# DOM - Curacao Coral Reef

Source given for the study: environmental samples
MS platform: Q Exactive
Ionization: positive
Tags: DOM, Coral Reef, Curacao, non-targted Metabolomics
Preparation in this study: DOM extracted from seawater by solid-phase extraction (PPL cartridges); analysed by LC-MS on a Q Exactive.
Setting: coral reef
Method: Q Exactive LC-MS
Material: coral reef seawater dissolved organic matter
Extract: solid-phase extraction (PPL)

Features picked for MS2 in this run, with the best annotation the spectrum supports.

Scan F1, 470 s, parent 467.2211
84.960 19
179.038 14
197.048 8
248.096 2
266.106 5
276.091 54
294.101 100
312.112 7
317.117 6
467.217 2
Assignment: Unassigned.

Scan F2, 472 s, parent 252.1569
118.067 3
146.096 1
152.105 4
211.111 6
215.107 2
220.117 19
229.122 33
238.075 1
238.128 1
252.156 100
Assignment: No confident match or formula.

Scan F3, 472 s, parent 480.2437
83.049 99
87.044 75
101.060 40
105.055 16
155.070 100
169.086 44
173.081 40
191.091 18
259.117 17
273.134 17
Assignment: Likely formula C21H34O11 ([M+NH4]+, ion C21H38NO11+). (p = 1.00).
Peak assignments: 83.049: C5H7O+; 87.044: C4H7O2+; 101.060: C5H9O2+; 105.055: C4H9O3+; 155.070: C8H11O3+; 169.086: C9H13O3+; 173.081: C8H13O4+; 191.091: C8H15O5+; 259.117: C12H19O6+; 273.134: C13H21O6+

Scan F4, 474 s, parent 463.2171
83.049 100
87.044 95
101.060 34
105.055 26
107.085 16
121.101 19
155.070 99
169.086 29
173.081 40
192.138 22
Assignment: Likely formula C21H34O11 ([M+H]+, ion C21H35O11+). Class: Carboxylic acids and derivatives. (p = 0.92).
Peak assignments: 83.049: C5H7O+; 87.044: C4H7O2+; 101.060: C5H9O2+; 105.055: C4H9O3+; 107.085: C8H11+; 121.101: C9H13+; 155.070: C8H11O3+; 169.086: C9H13O3+; 173.081: C8H13O4+

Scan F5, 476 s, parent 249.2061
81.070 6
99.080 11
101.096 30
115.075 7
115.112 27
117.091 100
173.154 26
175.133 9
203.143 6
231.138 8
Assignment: Likely formula C13H28O4 ([M+H]+, ion C13H29O4+). (p = 0.92).
Peak assignments: 81.070: C6H9+; 99.080: C6H11O+; 101.096: C6H13O+; 115.075: C6H11O2+; 115.112: C7H15O+; 117.091: C6H13O2+; 173.154: C10H21O2+ (loss of C3H8O2); 175.133: C9H19O3+ (loss of C4H10O)

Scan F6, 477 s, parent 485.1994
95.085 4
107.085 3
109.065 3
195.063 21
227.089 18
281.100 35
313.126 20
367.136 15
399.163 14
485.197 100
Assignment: Likely formula C21H34O11 ([M+Na]+, ion C21H34NaO11+). Class: Carboxylic acids and derivatives. (p = 0.98).
Peak assignments: 95.085: C7H11+; 107.085: C8H11+; 109.065: C7H9O+; 195.063: C8H12NaO4+; 227.089: C9H16NaO5+; 281.100: C12H18NaO6+; 313.126: C13H22NaO7+; 367.136: C16H24NaO8+; 399.163: C17H28NaO9+ (loss of C4H6O2); 485.197: C21H34NaO11+ precursor

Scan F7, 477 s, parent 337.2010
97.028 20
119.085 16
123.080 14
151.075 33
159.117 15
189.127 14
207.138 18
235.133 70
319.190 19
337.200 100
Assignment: Ion formula C19H29O5+; adduct and structure open. (p = 1.00).
Peak assignments: 97.028: C5H5O2+; 119.085: C9H11+; 123.080: C8H11O+; 151.075: C9H11O2+; 159.117: C12H15+; 189.127: C13H17O+; 207.138: C13H19O2+; 235.133: C14H19O3+; 319.190: C19H27O4+ (loss of H2O); 337.200: C19H29O5+ precursor

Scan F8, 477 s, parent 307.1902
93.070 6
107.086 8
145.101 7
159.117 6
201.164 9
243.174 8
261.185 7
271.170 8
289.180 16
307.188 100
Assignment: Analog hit: parthenolide | C=C1C(=O)OC2C1CCC(C)=CCCC1(C)OC21 | [M+H]+ | delta +58.0419 | +C3H6O. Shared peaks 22, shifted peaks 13. So [M+H]+ of C18H26O4. The formula is firmer than the structure.
Peak assignments: 93.070: C7H9+; 107.086: C8H11+; 145.101: C11H13+; 159.117: C12H15+; 243.174: C17H23O+ (loss of CH2O2 + H2O); 261.185: C17H25O2+ (loss of CH2O2); 271.170: C18H23O2+ (loss of 2 H2O); 289.180: C18H25O3+ (loss of H2O); 307.188: C18H27O4+ precursor

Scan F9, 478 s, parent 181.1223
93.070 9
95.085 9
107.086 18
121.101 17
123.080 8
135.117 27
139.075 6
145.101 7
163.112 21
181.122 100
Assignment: Ion formula C11H17O2+; adduct and structure open. (p = 1.00).
Peak assignments: 93.070: C7H9+ (loss of C4H8O2); 95.085: C7H11+ (loss of C4H6O2); 107.086: C8H11+ (loss of C3H6O2); 121.101: C9H13+ (loss of C2H4O2); 123.080: C8H11O+ (loss of C3H6O); 135.117: C10H15+ (loss of CH2O2); 139.075: C8H11O2+ (loss of C3H6); 145.101: C11H13+ (loss of 2 H2O); 163.112: C11H15O+ (loss of H2O); 181.122: C11H17O2+ precursor

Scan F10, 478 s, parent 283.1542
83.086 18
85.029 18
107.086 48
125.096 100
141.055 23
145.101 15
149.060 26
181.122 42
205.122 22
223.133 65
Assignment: Ion formula C15H23O5+; adduct and structure open. (p = 1.00).
Peak assignments: 83.086: C6H11+; 85.029: C4H5O2+; 107.086: C8H11+; 125.096: C8H13O+; 141.055: C7H9O3+; 145.101: C11H13+; 149.060: C9H9O2+; 181.122: C11H17O2+; 205.122: C13H17O2+ (loss of C2H6O3); 223.133: C13H19O3+ (loss of C2H4O2)

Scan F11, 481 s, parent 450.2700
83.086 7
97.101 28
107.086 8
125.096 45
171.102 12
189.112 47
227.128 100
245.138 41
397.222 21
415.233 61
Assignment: Tentative composition C21H40NO9+.
Peak assignments: 83.086: C6H11+; 97.101: C7H13+; 107.086: C8H11+; 125.096: C8H13O+; 171.102: C9H15O3+; 189.112: C9H17O4+; 227.128: C12H19O4+; 245.138: C12H21O5+; 397.222: C21H33O7+ (loss of 2 H2O + NH3); 415.233: C21H35O8+ (loss of H2O + NH3)

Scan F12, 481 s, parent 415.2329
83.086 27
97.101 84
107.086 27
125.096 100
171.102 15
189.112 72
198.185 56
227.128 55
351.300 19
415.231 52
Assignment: Ion formula C21H35O8+; adduct and structure open. (p = 0.94).
Peak assignments: 83.086: C6H11+; 97.101: C7H13+; 107.086: C8H11+; 125.096: C8H13O+; 171.102: C9H15O3+; 189.112: C9H17O4+; 227.128: C12H19O4+; 415.231: C21H35O8+ precursor

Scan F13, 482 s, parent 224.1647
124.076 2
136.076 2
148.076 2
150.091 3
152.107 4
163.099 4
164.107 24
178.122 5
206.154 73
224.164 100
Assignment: Likely formula C13H21NO2 ([M+H]+, ion C13H22NO2+). (p = 0.86).
Peak assignments: 152.107: C9H14NO+ (loss of C4H8O); 164.107: C10H14NO+ (loss of C3H8O); 178.122: C11H16NO+ (loss of C2H6O); 206.154: C13H20NO+ (loss of H2O); 224.164: C13H22NO2+ precursor

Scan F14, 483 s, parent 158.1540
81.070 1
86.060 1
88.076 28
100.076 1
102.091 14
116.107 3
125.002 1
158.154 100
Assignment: Likely formula C9H19NO ([M+H]+, ion C9H20NO+). (p = 1.00).
Ranked candidates for C9H19NO [M+H]+: Nonanamide, CCCCCCCCC(N)=O (0.30); something else (0.70)
Peak assignments: 88.076: C4H10NO+ (loss of C5H10); 100.076: C5H10NO+ (loss of C4H10); 102.091: C5H12NO+ (loss of C4H8); 116.107: C6H14NO+ (loss of C3H6); 158.154: C9H20NO+ precursor

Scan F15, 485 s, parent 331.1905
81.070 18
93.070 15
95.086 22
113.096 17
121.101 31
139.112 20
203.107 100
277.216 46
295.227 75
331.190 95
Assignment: Ion formula C20H27O4+; adduct and structure open. (p = 0.99).
Peak assignments: 81.070: C6H9+; 93.070: C7H9+; 95.086: C7H11+; 113.096: C7H13O+; 121.101: C9H13+; 139.112: C9H15O+; 203.107: C13H15O2+; 331.190: C20H27O4+ precursor

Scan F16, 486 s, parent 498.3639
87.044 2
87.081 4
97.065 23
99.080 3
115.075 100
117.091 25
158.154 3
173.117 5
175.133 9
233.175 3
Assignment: Likely formula C24H48O9 ([M+NH4]+, ion C24H52NO9+). (p = 0.91).
Peak assignments: 97.065: C6H9O+; 115.075: C6H11O2+; 117.091: C6H13O2+; 173.117: C9H17O3+; 175.133: C9H19O3+

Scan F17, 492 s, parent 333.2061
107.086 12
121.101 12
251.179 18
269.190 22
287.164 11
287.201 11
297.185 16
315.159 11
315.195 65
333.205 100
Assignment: Likely formula C20H28O4 ([M+H]+, ion C20H29O4+). (p = 0.83).
Peak assignments: 107.086: C8H11+; 121.101: C9H13+; 251.179: C19H23+ (loss of CH6O4); 269.190: C19H25O+ (loss of CH2O2 + H2O); 287.164: C18H23O3+ (loss of C2H6O); 287.201: C19H27O2+ (loss of CH2O2); 297.185: C20H25O2+ (loss of 2 H2O); 315.195: C20H27O3+ (loss of H2O); 333.205: C20H29O4+ precursor

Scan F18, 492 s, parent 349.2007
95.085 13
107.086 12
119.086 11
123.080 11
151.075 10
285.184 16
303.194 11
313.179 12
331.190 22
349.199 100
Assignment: Ion formula C20H29O5+; adduct and structure open. (p = 1.00).
Peak assignments: 95.085: C7H11+; 107.086: C8H11+; 119.086: C9H11+; 123.080: C8H11O+; 151.075: C9H11O2+; 285.184: C19H25O2+ (loss of CH2O2 + H2O); 313.179: C20H25O3+ (loss of 2 H2O); 331.190: C20H27O4+ (loss of H2O); 349.199: C20H29O5+ precursor

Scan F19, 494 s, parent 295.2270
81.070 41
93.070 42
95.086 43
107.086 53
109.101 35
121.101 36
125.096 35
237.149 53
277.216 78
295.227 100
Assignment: Ion formula C18H31O3+; adduct and structure open. (p = 1.00).
Peak assignments: 81.070: C6H9+; 93.070: C7H9+; 95.086: C7H11+; 107.086: C8H11+; 109.101: C8H13+; 121.101: C9H13+; 125.096: C8H13O+; 237.149: C14H21O3+ (loss of C4H10); 277.216: C18H29O2+ (loss of H2O); 295.227: C18H31O3+ precursor

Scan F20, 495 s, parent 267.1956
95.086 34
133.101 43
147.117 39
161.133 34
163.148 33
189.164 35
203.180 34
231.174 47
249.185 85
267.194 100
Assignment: Likely formula C16H26O3 ([M+H]+, ion C16H27O3+). (p = 0.90).
Peak assignments: 95.086: C7H11+; 133.101: C10H13+; 147.117: C11H15+; 161.133: C12H17+; 163.148: C12H19+; 189.164: C14H21+ (loss of C2H6O3); 203.180: C15H23+ (loss of CH2O2 + H2O); 231.174: C16H23O+ (loss of 2 H2O); 249.185: C16H25O2+ (loss of H2O); 267.194: C16H27O3+ precursor

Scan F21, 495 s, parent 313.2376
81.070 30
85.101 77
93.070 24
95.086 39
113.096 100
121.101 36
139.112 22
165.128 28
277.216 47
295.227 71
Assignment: Ion formula C18H33O4+; adduct and structure open. (p = 0.99).
Peak assignments: 81.070: C6H9+; 85.101: C6H13+; 93.070: C7H9+; 95.086: C7H11+; 113.096: C7H13O+; 121.101: C9H13+; 139.112: C9H15O+; 165.128: C11H17O+; 277.216: C18H29O2+ (loss of 2 H2O); 295.227: C18H31O3+ (loss of H2O)

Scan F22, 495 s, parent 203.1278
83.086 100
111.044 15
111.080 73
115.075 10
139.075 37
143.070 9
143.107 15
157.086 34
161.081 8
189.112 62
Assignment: Likely formula C10H18O4 ([M+H]+, ion C10H19O4+). Class: Fatty Acyls. (p = 0.97).
Ranked candidates for C10H18O4 [M+H]+: 8-ethoxy-8-oxooctanoic acid, CCOC(=O)CCCCCCC(=O)O (0.18); Dimethyl suberate, COC(=O)CCCCCCC(=O)OC (0.13); Sebacic acid, O=C(O)CCCCCCCCC(=O)O (0.09); COC(=O)CCCCCCCC(=O)O (0.08); something else (0.52)
Peak assignments: 83.086: C6H11+; 111.044: C6H7O2+ (loss of C4H12O2); 111.080: C7H11O+ (loss of C3H8O3); 115.075: C6H11O2+ (loss of C4H8O2); 139.075: C8H11O2+ (loss of C2H8O2); 143.070: C7H11O3+ (loss of C3H8O); 143.107: C8H15O2+ (loss of C2H4O2); 157.086: C8H13O3+ (loss of C2H6O); 161.081: C7H13O4+ (loss of C3H6); 189.112: C9H17O4+ (loss of CH2)

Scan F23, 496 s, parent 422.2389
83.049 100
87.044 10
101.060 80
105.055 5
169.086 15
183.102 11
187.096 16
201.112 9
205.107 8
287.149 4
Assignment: Likely formula C19H32O9 ([M+NH4]+, ion C19H36NO9+). (p = 0.98).
Peak assignments: 83.049: C5H7O+; 87.044: C4H7O2+; 101.060: C5H9O2+; 105.055: C4H9O3+; 169.086: C9H13O3+; 183.102: C10H15O3+; 187.096: C9H15O4+; 201.112: C10H17O4+; 205.107: C9H17O5+; 287.149: C14H23O6+

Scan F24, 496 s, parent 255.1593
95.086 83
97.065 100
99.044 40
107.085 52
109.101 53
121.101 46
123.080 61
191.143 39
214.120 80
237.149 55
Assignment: Level 3: related to the [M+H-H2O]+ ion of Dihydroartemisinin, CC1CCC2C(C)C(O)OC3OC4(C)CCC1C32OO4, with -C (-12.0000 Da). 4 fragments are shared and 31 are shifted. That gives C14H23O4+. The scaffold is a hypothesis.
Peak assignments: 95.086: C7H11+; 97.065: C6H9O+; 107.085: C8H11+; 109.101: C8H13+; 121.101: C9H13+; 123.080: C8H11O+; 191.143: C13H19O+ (loss of CH2O2 + H2O); 237.149: C14H21O3+ (loss of H2O)

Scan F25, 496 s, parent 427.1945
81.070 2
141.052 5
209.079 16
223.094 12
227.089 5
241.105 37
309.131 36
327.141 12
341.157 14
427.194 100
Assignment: Likely formula C19H32O9 ([M+Na]+, ion C19H32NaO9+). (p = 0.97).
Peak assignments: 81.070: C6H9+; 141.052: C5H10NaO3+; 209.079: C9H14NaO4+; 223.094: C10H16NaO4+; 227.089: C9H16NaO5+; 241.105: C10H18NaO5+; 309.131: C14H22NaO6+; 327.141: C14H24NaO7+; 341.157: C15H26NaO7+ (loss of C4H6O2); 427.194: C19H32NaO9+ precursor

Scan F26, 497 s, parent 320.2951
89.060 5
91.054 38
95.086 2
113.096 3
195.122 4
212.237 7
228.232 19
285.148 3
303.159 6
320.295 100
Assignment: Ion formula C21H38NO+; adduct and structure open. Class: Benzene and substituted derivatives. (p = 1.00).
Ranked candidates for C21H38NO [M]+: benzyl-(2-hydroxydodecyl)-dimethylazanium, CCCCCCCCCCC(O)C[N+](C)(C)Cc1ccccc1 (0.18); benzyl-(12-hydroxydodecyl)-dimethylazanium, C[N+](C)(CCCCCCCCCCCCO)Cc1ccccc1 (0.12); benzyl-(11-hydroxydodecyl)-dimethylazanium, CC(O)CCCCCCCCCC[N+](C)(C)Cc1ccccc1 (0.05); something else (0.65)
Peak assignments: 91.054: C7H7+; 95.086: C7H11+; 113.096: C7H13O+; 212.237: C14H30N+; 228.232: C14H30NO+ (loss of C7H8); 320.295: C21H38NO+ precursor

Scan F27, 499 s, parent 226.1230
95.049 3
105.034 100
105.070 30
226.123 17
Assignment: Ion formula C15H16NO+; adduct and structure open. Class: Benzene and substituted derivatives. (p = 1.00).
Peak assignments: 105.034: C7H5O+; 105.070: C8H9+; 226.123: C15H16NO+ precursor

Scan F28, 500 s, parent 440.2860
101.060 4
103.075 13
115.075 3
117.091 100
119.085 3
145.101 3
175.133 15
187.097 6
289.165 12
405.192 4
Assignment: Likely formula C20H38O9 ([M+NH4]+, ion C20H42NO9+). (p = 0.93).
Peak assignments: 103.075: C5H11O2+; 117.091: C6H13O2+; 175.133: C9H19O3+; 187.097: C9H15O4+

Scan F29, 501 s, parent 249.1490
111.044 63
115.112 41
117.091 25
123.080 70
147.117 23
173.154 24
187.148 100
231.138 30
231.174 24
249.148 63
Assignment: Ion formula C15H21O3+; adduct and structure open. (p = 1.00).
Peak assignments: 111.044: C6H7O2+; 115.112: C7H15O+; 117.091: C6H13O2+; 123.080: C8H11O+; 147.117: C11H15+; 187.148: C14H19+ (loss of CH2O3); 231.138: C15H19O2+ (loss of H2O); 249.148: C15H21O3+ precursor

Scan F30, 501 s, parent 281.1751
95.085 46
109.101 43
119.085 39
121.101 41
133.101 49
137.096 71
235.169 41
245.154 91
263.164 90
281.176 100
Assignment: Ion formula C16H25O4+; adduct and structure open. (p = 1.00).
Peak assignments: 95.085: C7H11+; 109.101: C8H13+; 119.085: C9H11+; 121.101: C9H13+; 133.101: C10H13+; 137.096: C9H13O+; 235.169: C15H23O2+ (loss of CH2O2); 245.154: C16H21O2+ (loss of 2 H2O); 263.164: C16H23O3+ (loss of H2O); 281.176: C16H25O4+ precursor

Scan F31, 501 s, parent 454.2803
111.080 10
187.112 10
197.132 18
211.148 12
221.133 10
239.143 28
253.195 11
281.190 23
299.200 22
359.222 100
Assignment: Likely formula C24H36O7 ([M+NH4]+, ion C24H40NO7+). (p = 0.99).
Peak assignments: 111.080: C7H11O+; 187.112: C13H15O+; 197.132: C15H17+; 211.148: C16H19+; 221.133: C17H17+; 239.143: C17H19O+; 359.222: C22H31O4+ (loss of C2H9NO3)

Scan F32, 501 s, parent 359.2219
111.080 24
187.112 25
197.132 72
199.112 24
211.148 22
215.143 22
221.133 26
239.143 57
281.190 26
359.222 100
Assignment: Ion formula C22H31O4+; adduct and structure open. (p = 1.00).
Peak assignments: 111.080: C7H11O+; 187.112: C13H15O+; 197.132: C15H17+; 199.112: C14H15O+; 211.148: C16H19+; 215.143: C15H19O+; 239.143: C17H19O+; 281.190: C20H25O+ (loss of C2H6O3); 359.222: C22H31O4+ precursor

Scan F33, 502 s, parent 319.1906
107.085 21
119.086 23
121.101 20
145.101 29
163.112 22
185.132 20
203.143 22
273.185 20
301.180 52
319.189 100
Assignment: Ion formula C19H27O4+; adduct and structure open. (p = 1.00).
Peak assignments: 107.085: C8H11+; 119.086: C9H11+; 121.101: C9H13+; 145.101: C11H13+; 163.112: C11H15O+; 185.132: C14H17+; 203.143: C14H19O+; 273.185: C18H25O2+ (loss of CH2O2); 301.180: C19H25O3+ (loss of H2O); 319.189: C19H27O4+ precursor

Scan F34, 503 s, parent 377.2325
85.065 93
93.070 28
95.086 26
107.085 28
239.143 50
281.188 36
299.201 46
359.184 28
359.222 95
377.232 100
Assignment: Ion formula C22H33O5+; adduct and structure open. (p = 1.00).
Peak assignments: 85.065: C5H9O+; 93.070: C7H9+; 95.086: C7H11+; 107.085: C8H11+; 299.201: C20H27O2+ (loss of C2H6O3); 359.222: C22H31O4+ (loss of H2O); 377.232: C22H33O5+ precursor

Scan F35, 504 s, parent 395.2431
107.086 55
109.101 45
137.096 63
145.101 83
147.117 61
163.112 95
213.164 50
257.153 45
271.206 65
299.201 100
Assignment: Likely formula C22H34O6 ([M+H]+, ion C22H35O6+). (p = 0.92).
Peak assignments: 107.086: C8H11+; 109.101: C8H13+; 137.096: C9H13O+; 145.101: C11H13+; 147.117: C11H15+; 163.112: C11H15O+; 213.164: C16H21+; 271.206: C19H27O+; 299.201: C20H27O2+ (loss of C2H8O4)

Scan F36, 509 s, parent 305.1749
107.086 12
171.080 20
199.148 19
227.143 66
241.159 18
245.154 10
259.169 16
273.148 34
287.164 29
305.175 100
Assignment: Ion formula C18H25O4+; adduct and structure open. (p = 1.00).
Peak assignments: 107.086: C8H11+; 171.080: C12H11O+; 199.148: C15H19+; 227.143: C16H19O+ (loss of C2H6O3); 241.159: C17H21O+ (loss of CH2O2 + H2O); 245.154: C16H21O2+ (loss of C2H4O2); 259.169: C17H23O2+ (loss of CH2O2); 273.148: C17H21O3+ (loss of CH4O); 287.164: C18H23O3+ (loss of H2O); 305.175: C18H25O4+ precursor

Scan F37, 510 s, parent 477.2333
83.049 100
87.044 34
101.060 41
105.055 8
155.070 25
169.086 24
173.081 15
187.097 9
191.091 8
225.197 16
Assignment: Likely formula C22H36O11 ([M+H]+, ion C22H37O11+). (p = 0.93).
Peak assignments: 83.049: C5H7O+; 87.044: C4H7O2+; 101.060: C5H9O2+; 105.055: C4H9O3+; 155.070: C8H11O3+; 169.086: C9H13O3+; 173.081: C8H13O4+; 187.097: C9H15O4+; 191.091: C8H15O5+

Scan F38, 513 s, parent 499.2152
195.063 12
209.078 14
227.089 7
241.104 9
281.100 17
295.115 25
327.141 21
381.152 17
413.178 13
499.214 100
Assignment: Likely formula C22H36O11 ([M+Na]+, ion C22H36NaO11+). (p = 0.95).
Peak assignments: 195.063: C8H12NaO4+; 209.078: C9H14NaO4+; 227.089: C9H16NaO5+; 241.104: C10H18NaO5+; 281.100: C12H18NaO6+; 295.115: C13H20NaO6+; 327.141: C14H24NaO7+; 381.152: C17H26NaO8+; 413.178: C18H30NaO9+ (loss of C4H6O2); 499.214: C22H36NaO11+ precursor
